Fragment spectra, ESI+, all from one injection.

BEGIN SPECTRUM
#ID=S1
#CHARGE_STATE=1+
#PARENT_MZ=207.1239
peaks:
124.0870	100 (C6H10N3+ (C4H5NO lost))
207.1236	59 (C10H15N4O+ (precursor))
165.1138	59 (C8H13N4+ (C2H2O lost))
190.0974	54 (C10H12N3O+ (NH3 lost))
80.9479	41
148.0869	33 (C8H10N3+ (C2H5NO lost))
107.0604	32 (C6H7N2+)
58.0657	19 (C3H8N+)
166.0977	19 (C8H12N3O+ (C2H3N lost))
149.0711	14 (C8H9N2O+ (C2H6N2 lost))
83.0605	13 (C4H7N2+)
189.0906	12 (C10H11N3O+•)
149.0596	11
189.1141	7 (C10H13N4+ (H2O lost))
59.0609	6 (C2H7N2+)
123.0444	6
END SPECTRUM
The ion is C10H15N4O+. Estimated probability 0.99. Retention time: 11.8 min.

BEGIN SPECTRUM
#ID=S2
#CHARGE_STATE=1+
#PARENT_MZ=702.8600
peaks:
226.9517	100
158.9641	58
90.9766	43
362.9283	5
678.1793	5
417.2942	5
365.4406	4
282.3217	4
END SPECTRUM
Unassigned. Retention time: 8.8 min.

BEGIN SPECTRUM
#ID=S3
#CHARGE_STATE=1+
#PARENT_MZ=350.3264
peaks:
151.0966	100 (C6H15O4+)
89.0597	71
90.9768	24
133.0860	8
107.0702	4 (C4H11O3+)
END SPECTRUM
C19H44NO4+; most likely C19H40O4 as [M+NH4]+. No structure assigned. Likely class: Organooxygen compounds. Estimated probability 0.94. Retention time: 7.3 min.
Possible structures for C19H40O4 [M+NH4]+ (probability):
2-[2-(2-tridecoxyethoxy)ethoxy]ethanol, CCCCCCCCCCCCCOCCOCCOCCO 0.50
2-[2-(2-tridecan-2-yloxyethoxy)ethoxy]ethanol, CCCCCCCCCCCC(C)OCCOCCOCCO 0.09
none of these 0.41

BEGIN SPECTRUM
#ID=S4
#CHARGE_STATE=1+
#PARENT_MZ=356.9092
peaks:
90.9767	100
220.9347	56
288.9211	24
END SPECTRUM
No confident match or formula. Retention time: 7.1 min.

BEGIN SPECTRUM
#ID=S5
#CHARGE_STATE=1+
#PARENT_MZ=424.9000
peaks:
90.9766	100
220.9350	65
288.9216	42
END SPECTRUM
Not annotated. Retention time: 7.3 min.

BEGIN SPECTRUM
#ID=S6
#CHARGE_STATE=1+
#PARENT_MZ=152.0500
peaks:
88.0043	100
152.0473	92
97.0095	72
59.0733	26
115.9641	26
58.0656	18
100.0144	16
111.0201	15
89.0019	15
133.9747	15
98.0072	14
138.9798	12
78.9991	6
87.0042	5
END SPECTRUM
Unknown. Retention time: 7.6 min.

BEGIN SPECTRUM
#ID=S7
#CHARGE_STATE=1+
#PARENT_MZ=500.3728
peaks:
447.3248	100 (C31H43O2+ (2 H2O + NH3 lost))
339.2692	39 (C24H35O+)
90.9767	38
321.2572	26 (C24H33+)
161.1330	12 (C12H17+)
121.1012	10 (C9H13+)
135.1168	9 (C10H15+)
340.2712	9
163.1486	9 (C12H19+)
448.3288	8
484.7935	8
322.2646	8
201.1638	8 (C15H21+)
147.1167	8 (C11H15+)
185.1312	8
229.1951	7 (C17H25+)
81.0700	7 (C6H9+)
149.0952	7 (C10H13O+)
113.0206	7
341.6525	7
159.1936	7
109.0646	7 (C7H9O+)
273.1259	6
55.0551	6 (C4H7+)
59.9679	6
END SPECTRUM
The ion is C31H50NO4+. Estimated probability 0.96. Retention time: 7.7 min.
Possible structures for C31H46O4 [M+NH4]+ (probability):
C=C1C(=CC=C2CCCC3(C)C2CCC3C(C)CC2OC(=O)C(=C)C2CCC)CC(O)C(C)C1O 0.19
C=C1C(=CC=C2CCCC3(C)C2CCC3C(C)CC2OC(=O)C(=C)C2CC(C)C)CC(O)CC1O 0.17
C=C1C(=CC=C2CCCC3(C)C2CCC3C(C)CC2OC(=O)C(=C)C2CCCC)CC(O)CC1O 0.16
none of these 0.48

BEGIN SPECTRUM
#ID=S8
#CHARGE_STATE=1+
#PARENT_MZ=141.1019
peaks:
74.0967	100 (C4H12N+ (C3HNO lost))
98.0965	29 (C6H12N+ (HNCO lost))
59.0609	14 (C2H7N2+ (C5H6O lost))
99.0918	12 (C5H11N2+ (C2H2O lost))
141.1024	10 (C7H13N2O+ (precursor))
75.1000	9
58.0655	9 (C3H8N+ (C4H5NO lost))
114.0890	7
101.0710	4 (C4H9N2O+ (C3H4 lost))
END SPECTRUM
C7H13N2O+; most likely C7H12N2O as [M+H]+. No structure assigned. Estimated probability 0.93. Retention time: 11.8 min.

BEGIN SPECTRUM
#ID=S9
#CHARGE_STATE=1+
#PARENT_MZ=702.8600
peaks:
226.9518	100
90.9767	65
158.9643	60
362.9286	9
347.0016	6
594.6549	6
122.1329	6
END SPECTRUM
No confident match or formula. Retention time: 8.3 min.

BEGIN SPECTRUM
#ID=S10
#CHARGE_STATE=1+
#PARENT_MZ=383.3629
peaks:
145.1336	100 (C7H17N2O+)
128.1071	44 (C7H14NO+)
86.0965	40 (C5H12N+)
383.3633	29 (C23H47N2O2+ (precursor))
324.3250	5 (C21H42NO+ (C2H5NO lost))
146.1372	5
END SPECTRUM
C23H47N2O2+; most likely C23H46N2O2 as [M+H]+. No structure assigned. Estimated probability 0.99. Retention time: 7.4 min.
Possible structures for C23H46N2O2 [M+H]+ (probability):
CCCCCCCCCCCCCCCC(=O)NCCCCCNC(C)=O (in silico) 0.19
none of these 0.81

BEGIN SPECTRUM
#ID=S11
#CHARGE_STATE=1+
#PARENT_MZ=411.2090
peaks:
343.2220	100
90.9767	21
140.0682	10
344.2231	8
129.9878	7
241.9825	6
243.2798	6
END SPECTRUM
No confident match or formula. Retention time: 7.1 min.

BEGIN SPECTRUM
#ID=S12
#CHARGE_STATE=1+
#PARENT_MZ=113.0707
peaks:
113.0710	100 (C5H9N2O+ (precursor))
69.0451	46 (C3H5N2+ (C2H4O lost))
83.0606	7 (C4H7N2+ (CH2O lost))
72.0810	7
59.0609	3 (C2H7N2+ (C3H2O lost))
95.0609	3 (C5H7N2+ (H2O lost))
55.0547	2 (C4H7+ (CH2N2O lost))
END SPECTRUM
The ion is C5H9N2O+. Likely class: Azoles. Estimated probability 1.00. Retention time: 11.8 min.

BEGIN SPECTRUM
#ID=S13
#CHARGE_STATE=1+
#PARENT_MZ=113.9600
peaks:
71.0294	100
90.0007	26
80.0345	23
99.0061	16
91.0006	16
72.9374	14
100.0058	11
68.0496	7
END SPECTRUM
Unassigned. Retention time: 7.2 min.

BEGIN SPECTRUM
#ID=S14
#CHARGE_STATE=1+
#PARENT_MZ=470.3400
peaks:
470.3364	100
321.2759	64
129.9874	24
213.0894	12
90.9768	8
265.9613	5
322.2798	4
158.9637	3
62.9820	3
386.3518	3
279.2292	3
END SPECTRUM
No confident match or formula. Retention time: 7.2 min.

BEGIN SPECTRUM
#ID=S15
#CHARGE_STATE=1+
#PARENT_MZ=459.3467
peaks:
165.0910	100 (C10H13O2+)
205.1224	14 (C13H17O2+)
413.3416	13 (C28H45O2+ (CH2O2 lost))
149.0961	10 (C10H13O+)
95.0856	9 (C7H11+)
441.3367	8 (C29H45O3+ (H2O lost))
191.1069	7 (C12H15O2+)
69.0702	7 (C5H9+)
81.0700	6 (C6H9+)
203.1068	6 (C13H15O2+)
109.1013	6 (C8H13+)
163.1122	5 (C11H15O+)
END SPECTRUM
The ion is C29H47O4+. Likely class: Prenol lipids. Estimated probability 1.00. Retention time: 7.7 min.

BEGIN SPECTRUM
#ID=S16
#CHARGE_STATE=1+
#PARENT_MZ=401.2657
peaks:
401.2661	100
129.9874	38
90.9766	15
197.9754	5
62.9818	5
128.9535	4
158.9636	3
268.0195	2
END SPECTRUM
No confident match or formula. Retention time: 7.2 min.

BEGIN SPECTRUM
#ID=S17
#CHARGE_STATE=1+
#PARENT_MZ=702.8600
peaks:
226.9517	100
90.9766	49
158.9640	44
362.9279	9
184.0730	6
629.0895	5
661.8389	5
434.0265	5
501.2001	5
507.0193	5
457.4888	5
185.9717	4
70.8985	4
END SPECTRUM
Unknown. Retention time: 7.8 min.

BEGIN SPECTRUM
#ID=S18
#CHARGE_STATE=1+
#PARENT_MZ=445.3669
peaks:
165.0911	100 (C10H13O2+)
69.0702	20 (C5H9+)
205.1223	16 (C13H17O2+)
83.0857	13 (C6H11+)
427.3570	11 (C29H47O2+ (H2O lost))
191.1068	10 (C12H15O2+)
149.0960	9 (C10H13O+)
90.9766	8
203.1072	8 (C13H15O2+)
177.0911	8 (C11H13O2+)
97.1014	7 (C7H13+)
163.1117	7 (C11H15O+)
166.0935	7
81.0700	6 (C6H9+)
111.1169	5 (C8H15+)
57.0704	5 (C4H9+)
95.0855	5 (C7H11+)
219.1378	4 (C14H19O2+)
71.0858	4 (C5H11+)
END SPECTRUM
C29H49O3+; most likely C29H48O3 as [M+H]+. No structure assigned. Likely class: Prenol lipids. Estimated probability 0.84. Retention time: 7.9 min.
Possible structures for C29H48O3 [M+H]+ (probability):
Cc1c(C)c2c(c(C)c1O)CC(=O)C(C)(CCCC(C)CCCC(C)CCCC(C)C)O2 0.17
Cc1c(C)c2c(c(C)c1O)CCC(C)(CCCC(C)CCCC(C)CCCC1(C)CO1)O2 (in silico) 0.06
none of these 0.77

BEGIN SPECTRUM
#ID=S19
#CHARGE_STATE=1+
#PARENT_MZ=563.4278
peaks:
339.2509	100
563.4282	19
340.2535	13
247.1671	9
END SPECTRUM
No annotation. Retention time: 8.2 min.

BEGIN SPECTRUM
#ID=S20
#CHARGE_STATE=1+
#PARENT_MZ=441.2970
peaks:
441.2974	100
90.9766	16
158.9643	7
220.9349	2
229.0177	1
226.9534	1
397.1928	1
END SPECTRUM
Unassigned. Retention time: 7.1 min.

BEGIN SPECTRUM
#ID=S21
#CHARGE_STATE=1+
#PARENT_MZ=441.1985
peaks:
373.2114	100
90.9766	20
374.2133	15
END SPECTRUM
No annotation. Retention time: 7.6 min.

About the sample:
Organism: Homo sapiens
Instrument: Q Exactive
Study design: Human stool samples from people with inflammatory bowel disease were analysed by untargeted LC-MS/MS in positive mode. The set includes solvent blanks, washes, standard mixes and a QC.
Preparation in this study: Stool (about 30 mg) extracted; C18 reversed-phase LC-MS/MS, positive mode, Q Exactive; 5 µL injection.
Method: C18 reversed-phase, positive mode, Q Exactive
Material: feces
Clinical group: inflammatory bowel disease
Data set: SEED - Hyperbaric
